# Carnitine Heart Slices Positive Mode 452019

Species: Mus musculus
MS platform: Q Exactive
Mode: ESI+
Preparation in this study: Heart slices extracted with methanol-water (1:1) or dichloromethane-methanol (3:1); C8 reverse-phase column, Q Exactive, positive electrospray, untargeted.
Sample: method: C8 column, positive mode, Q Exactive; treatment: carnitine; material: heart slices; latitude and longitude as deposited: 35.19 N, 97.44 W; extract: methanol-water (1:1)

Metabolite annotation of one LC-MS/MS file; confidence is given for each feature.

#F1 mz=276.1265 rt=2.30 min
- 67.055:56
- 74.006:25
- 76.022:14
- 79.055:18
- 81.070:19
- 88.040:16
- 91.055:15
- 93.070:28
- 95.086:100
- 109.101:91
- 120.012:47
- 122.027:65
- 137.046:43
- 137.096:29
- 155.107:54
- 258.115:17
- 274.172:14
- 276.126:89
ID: Ion formula C12H22NO4S+; adduct and structure open. Class: Carboxylic acids and derivatives. (p = 0.99).
Peak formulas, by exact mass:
  m/z 276.126 precursor
  m/z 258.115 C12H20NO3S+
  m/z 155.107 C9H15O2+
  m/z 137.096 C9H13O+
  m/z 122.027 C3H8NO2S+
  m/z 120.012 C3H6NO2S+
  m/z 109.101 C8H13+
  m/z 95.086 C7H11+
  m/z 93.070 C7H9+
  m/z 91.055 C7H7+
  m/z 88.040 C3H6NO2+
  m/z 81.070 C6H9+
  m/z 79.055 C6H7+
  m/z 76.022 C2H6NS+
  m/z 74.006 C2H4NS+
  m/z 67.055 C5H7+

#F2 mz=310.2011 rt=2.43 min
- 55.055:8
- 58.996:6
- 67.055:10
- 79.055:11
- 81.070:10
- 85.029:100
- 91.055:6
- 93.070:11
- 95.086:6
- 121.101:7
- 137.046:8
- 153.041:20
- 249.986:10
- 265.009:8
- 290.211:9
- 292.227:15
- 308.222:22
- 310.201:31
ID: acylcarnitine; CAR 10:3; C17H27NO4; [M+H]+.
Peak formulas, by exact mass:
  m/z 310.201 precursor
  m/z 121.101 C9H13+
  m/z 95.086 C7H11+
  m/z 93.070 C7H9+
  m/z 91.055 C7H7+
  m/z 85.029 C4H5O2+
  m/z 81.070 C6H9+
  m/z 79.055 C6H7+
  m/z 67.055 C5H7+
  m/z 55.055 C4H7+

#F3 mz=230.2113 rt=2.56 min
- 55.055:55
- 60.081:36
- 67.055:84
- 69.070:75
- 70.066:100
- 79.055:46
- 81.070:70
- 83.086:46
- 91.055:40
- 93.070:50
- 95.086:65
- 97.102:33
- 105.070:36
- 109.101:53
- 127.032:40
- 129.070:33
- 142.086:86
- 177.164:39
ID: Ion formula C13H28NO2+; adduct and structure open. (p = 0.99).
Peak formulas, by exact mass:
  m/z 177.164 C13H21+
  m/z 109.101 C8H13+
  m/z 105.070 C8H9+
  m/z 97.102 C7H13+
  m/z 95.086 C7H11+
  m/z 93.070 C7H9+
  m/z 91.055 C7H7+
  m/z 83.086 C6H11+
  m/z 81.070 C6H9+
  m/z 79.055 C6H7+
  m/z 69.070 C5H9+
  m/z 67.055 C5H7+
  m/z 55.055 C4H7+

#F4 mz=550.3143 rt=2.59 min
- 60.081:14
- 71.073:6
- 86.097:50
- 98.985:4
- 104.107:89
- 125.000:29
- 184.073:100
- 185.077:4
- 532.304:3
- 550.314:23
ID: Ion formula C26H49NO9P+; adduct and structure open. Class: Glycerophospholipids. (p = 0.93).
Peak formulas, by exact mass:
  m/z 550.314 precursor
  m/z 184.073 C5H15NO4P+
  m/z 125.000 C2H6O4P+
  m/z 104.107 C5H14NO+
  m/z 98.985 H4O4P+
  m/z 86.097 C5H12N+
  m/z 60.081 C3H10N+

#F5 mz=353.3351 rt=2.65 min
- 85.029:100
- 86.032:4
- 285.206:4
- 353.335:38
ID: Unknown.

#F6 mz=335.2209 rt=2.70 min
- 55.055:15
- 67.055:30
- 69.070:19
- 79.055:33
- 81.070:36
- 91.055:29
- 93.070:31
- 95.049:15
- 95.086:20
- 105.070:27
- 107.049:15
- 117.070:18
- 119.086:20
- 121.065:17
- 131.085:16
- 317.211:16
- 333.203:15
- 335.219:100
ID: Formula C20H30O4, ion [M+H]+. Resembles 14-deoxyandrographolide (C=C1CCC2C(C)(CO)C(O)CCC2(C)C1CCC1=CCOC1=O) but not peak for peak; possibly an isomer. Alternative with the same formula: 7-hydroxy-1,4a-dimethyl-9-oxo-7-propan-2-yl-2,3,4,4b,5,6,10,10a-octahydrophenanthrene-1-carboxylic acid (CC(C)C1(O)C=C2C(=O)CC3C(C)(C(=O)O)CCCC3(C)C2CC1). Belongs to Prenol lipids.
Peak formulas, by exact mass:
  m/z 335.219 precursor
  m/z 131.085 C10H11+
  m/z 121.065 C8H9O+
  m/z 119.086 C9H11+
  m/z 117.070 C9H9+
  m/z 107.049 C7H7O+
  m/z 105.070 C8H9+
  m/z 95.086 C7H11+
  m/z 95.049 C6H7O+
  m/z 93.070 C7H9+
  m/z 91.055 C7H7+
  m/z 81.070 C6H9+
  m/z 79.055 C6H7+
  m/z 69.070 C5H9+
  m/z 67.055 C5H7+
  m/z 55.055 C4H7+

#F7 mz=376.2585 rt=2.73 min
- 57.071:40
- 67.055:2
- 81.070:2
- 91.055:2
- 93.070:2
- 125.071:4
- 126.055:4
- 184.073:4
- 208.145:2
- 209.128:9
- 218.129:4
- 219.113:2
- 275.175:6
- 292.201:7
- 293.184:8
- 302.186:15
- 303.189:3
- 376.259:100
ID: Ion formula C21H34N3O3+; adduct and structure open. Class: Benzene and substituted derivatives. (p = 0.97).
Peak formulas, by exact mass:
  m/z 376.259 precursor
  m/z 302.186 C17H24N3O2+
  m/z 292.201 C16H26N3O2+
  m/z 275.175 C16H23N2O2+
  m/z 219.113 C12H15N2O2+
  m/z 218.129 C12H16N3O+
  m/z 209.128 C11H17N2O2+
  m/z 208.145 C11H18N3O+
  m/z 126.055 C6H8NO2+
  m/z 125.071 C6H9N2O+
  m/z 93.070 C7H9+
  m/z 91.055 C7H7+
  m/z 81.070 C6H9+
  m/z 67.055 C5H7+
  m/z 57.071 C4H9+

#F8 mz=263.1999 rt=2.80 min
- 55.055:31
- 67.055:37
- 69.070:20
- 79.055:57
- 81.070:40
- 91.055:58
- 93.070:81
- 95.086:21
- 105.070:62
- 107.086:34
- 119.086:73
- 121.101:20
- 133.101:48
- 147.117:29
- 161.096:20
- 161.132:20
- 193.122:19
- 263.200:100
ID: Ion formula C17H27O2+; adduct and structure open. (p = 1.00).
Peak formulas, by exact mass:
  m/z 263.200 precursor
  m/z 193.122 C12H17O2+
  m/z 161.132 C12H17+
  m/z 161.096 C11H13O+
  m/z 147.117 C11H15+
  m/z 133.101 C10H13+
  m/z 121.101 C9H13+
  m/z 119.086 C9H11+
  m/z 107.086 C8H11+
  m/z 105.070 C8H9+
  m/z 95.086 C7H11+
  m/z 93.070 C7H9+
  m/z 91.055 C7H7+
  m/z 81.070 C6H9+
  m/z 79.055 C6H7+
  m/z 69.070 C5H9+
  m/z 67.055 C5H7+
  m/z 55.055 C4H7+

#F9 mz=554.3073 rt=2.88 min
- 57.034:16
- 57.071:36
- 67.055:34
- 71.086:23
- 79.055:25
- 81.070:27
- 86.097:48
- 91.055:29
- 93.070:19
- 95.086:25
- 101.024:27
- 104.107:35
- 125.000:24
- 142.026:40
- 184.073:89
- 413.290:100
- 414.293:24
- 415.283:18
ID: Ion formula C25H49NO10P+; adduct and structure open. Class: Glycerophospholipids. (p = 0.92).
Peak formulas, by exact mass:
  m/z 415.283 C19H44O7P+
  m/z 413.290 C23H41O6+
  m/z 184.073 C5H15NO4P+
  m/z 142.026 C2H9NO4P+
  m/z 125.000 C2H6O4P+
  m/z 104.107 C5H14NO+
  m/z 101.024 C4H5O3+
  m/z 95.086 C7H11+
  m/z 93.070 C7H9+
  m/z 91.055 C7H7+
  m/z 86.097 C5H12N+
  m/z 81.070 C6H9+
  m/z 79.055 C6H7+
  m/z 71.086 C5H11+
  m/z 67.055 C5H7+
  m/z 57.071 C4H9+
  m/z 57.034 C3H5O+

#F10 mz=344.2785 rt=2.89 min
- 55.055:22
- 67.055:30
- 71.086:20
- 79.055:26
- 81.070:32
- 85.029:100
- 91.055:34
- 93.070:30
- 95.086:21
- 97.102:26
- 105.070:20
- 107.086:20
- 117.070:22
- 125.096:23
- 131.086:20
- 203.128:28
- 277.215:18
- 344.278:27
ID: Ion formula probably C19H38NO4+. (p = 0.87).
Peak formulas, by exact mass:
  m/z 344.278 precursor
  m/z 203.128 C10H19O4+
  m/z 131.086 C10H11+
  m/z 125.096 C8H13O+
  m/z 117.070 C9H9+
  m/z 107.086 C8H11+
  m/z 105.070 C8H9+
  m/z 97.102 C7H13+
  m/z 95.086 C7H11+
  m/z 93.070 C7H9+
  m/z 91.055 C7H7+
  m/z 85.029 C4H5O2+
  m/z 81.070 C6H9+
  m/z 79.055 C6H7+
  m/z 71.086 C5H11+
  m/z 67.055 C5H7+
  m/z 55.055 C4H7+

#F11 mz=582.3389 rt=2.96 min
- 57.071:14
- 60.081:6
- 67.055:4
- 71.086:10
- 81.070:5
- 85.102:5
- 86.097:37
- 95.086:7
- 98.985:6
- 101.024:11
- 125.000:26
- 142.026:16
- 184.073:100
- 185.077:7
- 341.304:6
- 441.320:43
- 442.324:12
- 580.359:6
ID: Ion formula C27H53NO10P+; adduct and structure open. Class: Glycerophospholipids. (p = 0.94).
Peak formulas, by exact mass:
  m/z 441.320 C25H45O6+
  m/z 341.304 C21H41O3+
  m/z 184.073 C5H15NO4P+
  m/z 142.026 C2H9NO4P+
  m/z 125.000 C2H6O4P+
  m/z 101.024 C4H5O3+
  m/z 98.985 H4O4P+
  m/z 95.086 C7H11+
  m/z 86.097 C5H12N+
  m/z 85.102 C6H13+
  m/z 81.070 C6H9+
  m/z 71.086 C5H11+
  m/z 67.055 C5H7+
  m/z 60.081 C3H10N+
  m/z 57.071 C4H9+

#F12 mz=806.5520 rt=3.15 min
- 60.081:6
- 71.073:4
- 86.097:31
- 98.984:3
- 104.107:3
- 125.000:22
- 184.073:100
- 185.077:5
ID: Ion formula C42H81NO11P+; adduct and structure open. Class: Glycerophospholipids. (p = 0.96).
Peak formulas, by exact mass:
  m/z 184.073 C5H15NO4P+
  m/z 125.000 C2H6O4P+
  m/z 86.097 C5H12N+
  m/z 60.081 C3H10N+

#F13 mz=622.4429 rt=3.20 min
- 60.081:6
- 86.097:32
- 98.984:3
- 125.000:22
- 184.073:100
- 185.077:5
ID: Lipid: PC 24:0 (C32H64NO8P, [M+H]+).
Peak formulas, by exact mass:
  m/z 184.073 C5H15NO4P+
  m/z 125.000 C2H6O4P+
  m/z 86.097 C5H12N+
  m/z 60.081 C3H10N+

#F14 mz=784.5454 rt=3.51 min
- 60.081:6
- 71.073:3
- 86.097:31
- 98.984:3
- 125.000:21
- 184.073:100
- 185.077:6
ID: Ion formula probably C43H79NO9P+.
Peak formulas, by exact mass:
  m/z 184.073 C5H15NO4P+
  m/z 125.000 C2H6O4P+
  m/z 86.097 C5H12N+
  m/z 60.081 C3H10N+

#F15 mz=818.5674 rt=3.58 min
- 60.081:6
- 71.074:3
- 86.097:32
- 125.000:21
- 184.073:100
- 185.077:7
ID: Ion formula C47H81NO8P+; adduct and structure open. Class: Glycerophospholipids. (p = 0.94).
Peak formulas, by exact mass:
  m/z 184.073 C5H15NO4P+
  m/z 125.000 C2H6O4P+
  m/z 86.097 C5H12N+
  m/z 60.081 C3H10N+

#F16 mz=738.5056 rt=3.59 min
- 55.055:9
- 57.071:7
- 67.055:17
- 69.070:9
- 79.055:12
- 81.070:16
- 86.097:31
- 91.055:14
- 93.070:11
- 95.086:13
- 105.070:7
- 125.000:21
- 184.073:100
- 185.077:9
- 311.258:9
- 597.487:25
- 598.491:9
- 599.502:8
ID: Ion formula C41H73NO8P+; adduct and structure open. Class: Glycerophospholipids. (p = 0.98).
Peak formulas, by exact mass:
  m/z 311.258 C19H35O3+
  m/z 184.073 C5H15NO4P+
  m/z 125.000 C2H6O4P+
  m/z 105.070 C8H9+
  m/z 95.086 C7H11+
  m/z 93.070 C7H9+
  m/z 91.055 C7H7+
  m/z 86.097 C5H12N+
  m/z 81.070 C6H9+
  m/z 79.055 C6H7+
  m/z 69.070 C5H9+
  m/z 67.055 C5H7+
  m/z 57.071 C4H9+
  m/z 55.055 C4H7+

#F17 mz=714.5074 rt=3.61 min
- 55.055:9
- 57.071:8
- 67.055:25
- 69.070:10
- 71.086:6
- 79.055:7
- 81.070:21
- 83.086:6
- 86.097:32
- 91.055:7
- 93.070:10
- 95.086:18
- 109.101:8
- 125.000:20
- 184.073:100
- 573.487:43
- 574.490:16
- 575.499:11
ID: Ion formula C39H73NO8P+; adduct and structure open. Class: Glycerophospholipids. (p = 1.00).
Peak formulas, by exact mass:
  m/z 573.487 C37H65O4+
  m/z 184.073 C5H15NO4P+
  m/z 125.000 C2H6O4P+
  m/z 109.101 C8H13+
  m/z 95.086 C7H11+
  m/z 93.070 C7H9+
  m/z 91.055 C7H7+
  m/z 86.097 C5H12N+
  m/z 83.086 C6H11+
  m/z 81.070 C6H9+
  m/z 79.055 C6H7+
  m/z 71.086 C5H11+
  m/z 69.070 C5H9+
  m/z 67.055 C5H7+
  m/z 57.071 C4H9+
  m/z 55.055 C4H7+

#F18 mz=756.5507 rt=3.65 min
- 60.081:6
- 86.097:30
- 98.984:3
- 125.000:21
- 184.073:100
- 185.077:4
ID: phosphatidylcholine; PC 34:3; C42H78NO8P; [M+H]+.
Peak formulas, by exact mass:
  m/z 184.073 C5H15NO4P+
  m/z 125.000 C2H6O4P+
  m/z 86.097 C5H12N+
  m/z 60.081 C3H10N+

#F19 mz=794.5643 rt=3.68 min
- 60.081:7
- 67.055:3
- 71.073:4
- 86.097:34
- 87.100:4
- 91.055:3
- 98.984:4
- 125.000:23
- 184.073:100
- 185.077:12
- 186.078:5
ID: Ion formula C45H81NO8P+; adduct and structure open. Class: Glycerophospholipids. (p = 0.99).
Peak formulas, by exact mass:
  m/z 184.073 C5H15NO4P+
  m/z 125.000 C2H6O4P+
  m/z 86.097 C5H12N+
  m/z 60.081 C3H10N+

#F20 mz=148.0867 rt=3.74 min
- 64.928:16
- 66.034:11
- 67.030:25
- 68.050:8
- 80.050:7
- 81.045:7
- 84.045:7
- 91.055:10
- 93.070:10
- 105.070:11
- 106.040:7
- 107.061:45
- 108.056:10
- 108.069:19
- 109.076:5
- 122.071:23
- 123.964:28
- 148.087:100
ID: Ion formula C8H10N3+; adduct and structure open. (p = 0.92).
Peak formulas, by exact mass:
  m/z 148.087 precursor
  m/z 122.071 C6H8N3+
  m/z 109.076 C6H9N2+
  m/z 108.069 C6H8N2+•
  m/z 108.056 C5H6N3+
  m/z 107.061 C6H7N2+
  m/z 106.040 C5H4N3+
  m/z 93.070 C7H9+
  m/z 91.055 C7H7+
  m/z 81.045 C4H5N2+
  m/z 80.050 C5H6N+
  m/z 68.050 C4H6N+
  m/z 67.030 C3H3N2+
  m/z 66.034 C4H4N+
